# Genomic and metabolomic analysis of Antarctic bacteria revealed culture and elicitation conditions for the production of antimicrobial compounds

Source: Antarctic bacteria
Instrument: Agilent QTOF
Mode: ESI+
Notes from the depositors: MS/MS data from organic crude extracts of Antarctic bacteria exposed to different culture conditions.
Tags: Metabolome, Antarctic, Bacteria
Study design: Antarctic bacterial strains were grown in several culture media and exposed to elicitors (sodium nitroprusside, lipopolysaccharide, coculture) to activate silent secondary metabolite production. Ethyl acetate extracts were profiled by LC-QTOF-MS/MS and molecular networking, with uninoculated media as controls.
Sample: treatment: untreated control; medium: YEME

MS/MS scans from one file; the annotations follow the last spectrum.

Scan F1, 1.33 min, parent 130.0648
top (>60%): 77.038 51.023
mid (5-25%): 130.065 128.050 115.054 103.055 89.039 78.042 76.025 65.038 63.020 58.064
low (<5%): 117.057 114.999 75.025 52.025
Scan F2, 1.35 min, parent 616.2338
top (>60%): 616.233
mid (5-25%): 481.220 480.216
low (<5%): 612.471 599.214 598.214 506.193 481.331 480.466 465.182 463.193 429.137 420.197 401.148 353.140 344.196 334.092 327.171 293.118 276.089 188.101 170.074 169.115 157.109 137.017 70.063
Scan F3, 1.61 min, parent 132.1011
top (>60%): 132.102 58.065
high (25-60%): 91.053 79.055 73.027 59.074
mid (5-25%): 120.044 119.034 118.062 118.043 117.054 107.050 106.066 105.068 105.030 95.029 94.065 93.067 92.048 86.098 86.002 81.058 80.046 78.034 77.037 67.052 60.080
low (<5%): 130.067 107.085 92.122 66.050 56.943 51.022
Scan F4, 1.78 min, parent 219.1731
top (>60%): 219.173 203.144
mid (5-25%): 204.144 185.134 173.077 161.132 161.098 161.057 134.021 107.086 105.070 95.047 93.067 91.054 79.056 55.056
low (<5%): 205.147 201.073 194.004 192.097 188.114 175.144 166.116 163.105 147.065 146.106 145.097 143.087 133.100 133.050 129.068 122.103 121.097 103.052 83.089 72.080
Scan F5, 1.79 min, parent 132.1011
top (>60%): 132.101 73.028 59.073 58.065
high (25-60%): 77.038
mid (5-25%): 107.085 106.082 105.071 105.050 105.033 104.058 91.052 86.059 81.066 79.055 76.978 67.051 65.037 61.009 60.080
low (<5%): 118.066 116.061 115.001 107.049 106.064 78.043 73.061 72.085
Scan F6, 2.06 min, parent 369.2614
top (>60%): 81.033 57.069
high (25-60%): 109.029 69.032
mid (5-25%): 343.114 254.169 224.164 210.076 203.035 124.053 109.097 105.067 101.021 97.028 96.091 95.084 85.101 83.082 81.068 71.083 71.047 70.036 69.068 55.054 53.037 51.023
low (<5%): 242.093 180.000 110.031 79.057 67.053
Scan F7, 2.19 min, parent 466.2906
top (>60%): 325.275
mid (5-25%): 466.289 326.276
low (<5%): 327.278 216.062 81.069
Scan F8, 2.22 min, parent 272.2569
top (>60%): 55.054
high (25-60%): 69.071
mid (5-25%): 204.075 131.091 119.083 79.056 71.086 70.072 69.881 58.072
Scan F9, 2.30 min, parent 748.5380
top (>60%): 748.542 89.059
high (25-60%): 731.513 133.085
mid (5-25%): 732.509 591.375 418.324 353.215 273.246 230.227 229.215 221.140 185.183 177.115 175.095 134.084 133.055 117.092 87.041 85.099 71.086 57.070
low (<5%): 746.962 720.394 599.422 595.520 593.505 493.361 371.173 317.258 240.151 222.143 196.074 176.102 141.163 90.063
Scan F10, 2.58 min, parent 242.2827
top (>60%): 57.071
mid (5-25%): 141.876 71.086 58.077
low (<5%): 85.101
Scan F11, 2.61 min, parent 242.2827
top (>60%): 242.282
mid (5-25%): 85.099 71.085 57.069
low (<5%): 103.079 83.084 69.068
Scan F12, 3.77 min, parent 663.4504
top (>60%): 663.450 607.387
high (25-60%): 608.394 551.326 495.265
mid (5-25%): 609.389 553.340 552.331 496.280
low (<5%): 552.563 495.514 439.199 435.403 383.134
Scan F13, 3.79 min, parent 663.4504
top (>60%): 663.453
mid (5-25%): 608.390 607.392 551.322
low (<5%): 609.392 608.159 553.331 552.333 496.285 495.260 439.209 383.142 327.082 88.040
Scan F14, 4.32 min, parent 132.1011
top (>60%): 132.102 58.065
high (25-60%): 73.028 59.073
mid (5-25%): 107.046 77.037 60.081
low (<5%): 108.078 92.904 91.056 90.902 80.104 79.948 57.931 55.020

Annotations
F1 (130.0648): Ion formula C9H8N+; adduct and structure open. (p = 1.00).
Peak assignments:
m/z 51.023 C4H3+ (loss of C5H5N)
m/z 65.038 C5H5+ (loss of C4H3N)
m/z 77.038 C6H5+ (loss of C3H3N)
m/z 89.039 C7H5+ (loss of C2H3N)
m/z 103.055 C8H7+ (loss of HCN)
m/z 130.065 C9H8N+ precursor
F2 (616.2338): C27H34N7O10+; most likely C27H33N7O10 as [M+H]+. No structure assigned. Class: Carboxylic acids and derivatives. (p = 0.94).
Peak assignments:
m/z 188.101 C7H14N3O3+
m/z 344.196 C19H26N3O3+
m/z 616.233 C27H34N7O10+ precursor
Structure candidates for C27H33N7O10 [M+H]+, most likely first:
Heterobactin A, NC(=NCCCC(NC(=O)c1cccc(O)c1O)C(=O)NCC(=O)NC1CCCN(O)C1=O)NC(=O)c1cccc(O)c1O 0.52
other 0.48
F3 (132.1011): Ion formula C6H14NO2+; adduct and structure open. (p = 1.00).
Peak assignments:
m/z 51.022 C4H3+ (loss of C2H11NO2)
m/z 58.065 C3H8N+ (loss of C3H6O2)
m/z 60.080 C3H10N+ (loss of C3H4O2)
m/z 73.027 C3H5O2+ (loss of C3H9N)
m/z 79.055 C6H7+ (loss of 2 H2O + NH3)
m/z 132.102 C6H14NO2+ precursor
Structure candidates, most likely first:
(2-hydroxy-3-oxopropyl)-trimethylazanium, C[N+](C)(C)CC(O)C=O as [M]+ 0.18
Beta-alanine betaine, C[N+](C)(C)CCC(=O)[O-] as [M+H]+ 0.14
other 0.68
F4 (219.1731): Ion formula C15H23O+; adduct and structure open.
Peak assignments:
m/z 91.054 C7H7+
m/z 95.047 C6H7O+
m/z 105.070 C8H9+
m/z 107.086 C8H11+
m/z 133.100 C10H13+ (loss of C5H10O)
m/z 161.132 C12H17+ (loss of C3H6O)
m/z 203.144 C14H19O+ (loss of CH4)
m/z 219.173 C15H23O+ precursor
F5 (132.1011): Ion formula C6H14NO2+; adduct and structure open. (p = 1.00).
Peak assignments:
m/z 58.065 C3H8N+ (loss of C3H6O2)
m/z 60.080 C3H10N+ (loss of C3H4O2)
m/z 65.037 C5H5+ (loss of CH9NO2)
m/z 73.028 C3H5O2+ (loss of C3H9N)
m/z 79.055 C6H7+ (loss of 2 H2O + NH3)
m/z 86.059 C4H8NO+ (loss of C2H6O)
m/z 132.101 C6H14NO2+ precursor
Structure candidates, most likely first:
(2-hydroxy-3-oxopropyl)-trimethylazanium, C[N+](C)(C)CC(O)C=O as [M]+ 0.18
Beta-alanine betaine, C[N+](C)(C)CCC(=O)[O-] as [M+H]+ 0.14
other 0.68
F6 (369.2614): Ion formula C21H37O5+; adduct and structure open.
Peak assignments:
m/z 51.023 C4H3+
m/z 53.037 C4H5+
m/z 55.054 C4H7+
m/z 57.069 C4H9+
m/z 69.032 C4H5O+
m/z 81.033 C5H5O+
m/z 85.101 C6H13+
m/z 95.084 C7H11+
m/z 97.028 C5H5O2+
m/z 109.029 C6H5O2+
F7 (466.2906): Lipid: LPE 17:1 (C22H44NO7P, [M+H]+).
Peak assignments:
m/z 325.275 C20H37O3+
m/z 466.289 C22H45NO7P+ precursor
F8 (272.2569): Ion formula C16H34NO2+; adduct and structure open. (p = 0.99).
Peak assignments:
m/z 55.054 C4H7+
m/z 69.071 C5H9+
m/z 71.086 C5H11+
F9 (748.5380): Ion formula C36H78NO14+; adduct and structure open. Class: Organooxygen compounds.
Peak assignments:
m/z 57.070 C4H9+
m/z 71.086 C5H11+
m/z 89.059 C4H9O2+
m/z 117.092 C6H13O2+
m/z 133.085 C6H13O3+
m/z 141.163 C10H21+
m/z 175.095 C8H15O4+
m/z 229.215 C14H29O2+
m/z 353.215 C16H33O8+
m/z 731.513 C36H75O14+ (loss of NH3)
m/z 732.509 C35H74NO14+ (loss of CH4)
m/z 748.542 C36H78NO14+ precursor
F10 (242.2827): Ion formula C16H36N+; adduct and structure open. Class: Organonitrogen compounds.
Peak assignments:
m/z 57.071 C4H9+
m/z 71.086 C5H11+
F11 (242.2827): Ion formula C16H36N+; adduct and structure open. Class: Organonitrogen compounds.
Peak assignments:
m/z 57.069 C4H9+
m/z 69.068 C5H9+
m/z 71.085 C5H11+
m/z 83.084 C6H11+
m/z 85.099 C6H13+
m/z 242.282 C16H36N+ precursor
F12 (663.4504): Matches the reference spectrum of Tris(2,4-di-tert-butylphenyl)phosphate. Formula C42H63O4P, ion [M+H]+, structure CC(C)(C)c1ccc(OP(=O)(Oc2ccc(C(C)(C)C)cc2C(C)(C)C)Oc2ccc(C(C)(C)C)cc2C(C)(C)C)c(C(C)(C)C)c1.
Peak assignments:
m/z 439.199 C26H32O4P+
m/z 495.265 C30H40O4P+
m/z 551.326 C34H48O4P+
m/z 553.340 C34H50O4P+
m/z 607.387 C38H56O4P+ (loss of C4H8)
m/z 663.450 C42H64O4P+ precursor
F13 (663.4504): Putatively Tris(2,4-di-tert-butylphenyl)phosphate (C42H63O4P, [M+H]+): CC(C)(C)c1ccc(OP(=O)(Oc2ccc(C(C)(C)C)cc2C(C)(C)C)Oc2ccc(C(C)(C)C)cc2C(C)(C)C)c(C(C)(C)C)c1.
Peak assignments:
m/z 383.142 C22H24O4P+
m/z 607.392 C38H56O4P+ (loss of C4H8)
m/z 663.453 C42H64O4P+ precursor
F14 (132.1011): Ion formula C6H14NO2+; adduct and structure open. (p = 1.00).
Peak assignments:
m/z 58.065 C3H8N+ (loss of C3H6O2)
m/z 60.081 C3H10N+ (loss of C3H4O2)
m/z 73.028 C3H5O2+ (loss of C3H9N)
m/z 132.102 C6H14NO2+ precursor
Structure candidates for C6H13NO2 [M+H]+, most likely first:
Beta-alanine betaine, C[N+](C)(C)CCC(=O)[O-] 0.52
other 0.48
